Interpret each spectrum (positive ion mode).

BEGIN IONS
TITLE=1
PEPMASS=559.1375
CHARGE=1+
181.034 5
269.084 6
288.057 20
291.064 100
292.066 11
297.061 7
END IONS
Composition C32H24NaO8+; not identified further. Confidence 0.94. Eluted at 185 s.

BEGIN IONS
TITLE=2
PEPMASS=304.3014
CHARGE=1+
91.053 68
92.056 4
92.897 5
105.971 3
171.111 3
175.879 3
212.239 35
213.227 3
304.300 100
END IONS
[M]+ of C21H38N: Benzododecinium, CCCCCCCCCCCC[N+](C)(C)Cc1ccccc1, or an isomer much like it. Likely class: Benzene and substituted derivatives. Confidence 0.95. Eluted at 462 s.
Possible structures for C21H38N [M]+ (probability): 48% Benzododecinium, CCCCCCCCCCCC[N+](C)(C)Cc1ccccc1; 52% none of these

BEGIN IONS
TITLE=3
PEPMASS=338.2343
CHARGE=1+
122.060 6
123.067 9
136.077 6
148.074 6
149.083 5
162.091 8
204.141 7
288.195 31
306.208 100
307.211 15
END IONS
Likely formula C19H31NO4 ([M+H]+, ion C19H32NO4+). Confidence 0.94. Eluted at 164 s.

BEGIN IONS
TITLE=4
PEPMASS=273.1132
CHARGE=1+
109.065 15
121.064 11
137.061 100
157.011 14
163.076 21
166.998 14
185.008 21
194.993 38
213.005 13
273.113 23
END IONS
Composition C16H17O4+; not identified further. Confidence 0.93. Eluted at 182 s.

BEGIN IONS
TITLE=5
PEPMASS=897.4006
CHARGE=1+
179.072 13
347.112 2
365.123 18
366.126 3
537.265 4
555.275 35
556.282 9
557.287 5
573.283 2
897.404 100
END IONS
Likely formula C49H62O14 ([M+Na]+, ion C49H62NaO14+). Confidence 0.91. Eluted at 267 s.

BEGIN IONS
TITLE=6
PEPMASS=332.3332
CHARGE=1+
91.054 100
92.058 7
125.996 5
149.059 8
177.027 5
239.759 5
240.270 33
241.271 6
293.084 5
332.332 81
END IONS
Composition C23H42N+; not identified further. Likely class: Benzene and substituted derivatives. Confidence 1.00. Eluted at 239 s.

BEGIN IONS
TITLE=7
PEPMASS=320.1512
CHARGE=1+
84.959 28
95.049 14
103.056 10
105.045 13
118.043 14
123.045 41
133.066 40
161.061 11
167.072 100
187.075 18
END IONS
Composition C17H22NO5+; not identified further. Confidence 0.96. Eluted at 188 s.

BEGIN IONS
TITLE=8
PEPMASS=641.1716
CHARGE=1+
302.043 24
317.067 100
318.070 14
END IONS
Composition C28H33O17+; not identified further. Likely class: Flavonoids. Confidence 1.00. Eluted at 133 s.

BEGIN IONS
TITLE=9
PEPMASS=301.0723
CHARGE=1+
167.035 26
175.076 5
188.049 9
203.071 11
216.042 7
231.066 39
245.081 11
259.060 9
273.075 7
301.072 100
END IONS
Composition C16H13O6+; not identified further. Confidence 1.00. Eluted at 183 s.

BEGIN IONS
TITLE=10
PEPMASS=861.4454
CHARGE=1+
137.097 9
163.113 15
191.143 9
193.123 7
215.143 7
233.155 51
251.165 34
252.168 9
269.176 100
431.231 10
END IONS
Composition C42H69O18+; not identified further. Confidence 0.99. Eluted at 139 s.

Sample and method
Acquired on: Maxis II HD Bruker q-TOF
Preparation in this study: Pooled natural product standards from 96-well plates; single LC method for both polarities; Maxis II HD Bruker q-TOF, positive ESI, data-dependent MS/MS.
Run details: run type: standard
Dataset: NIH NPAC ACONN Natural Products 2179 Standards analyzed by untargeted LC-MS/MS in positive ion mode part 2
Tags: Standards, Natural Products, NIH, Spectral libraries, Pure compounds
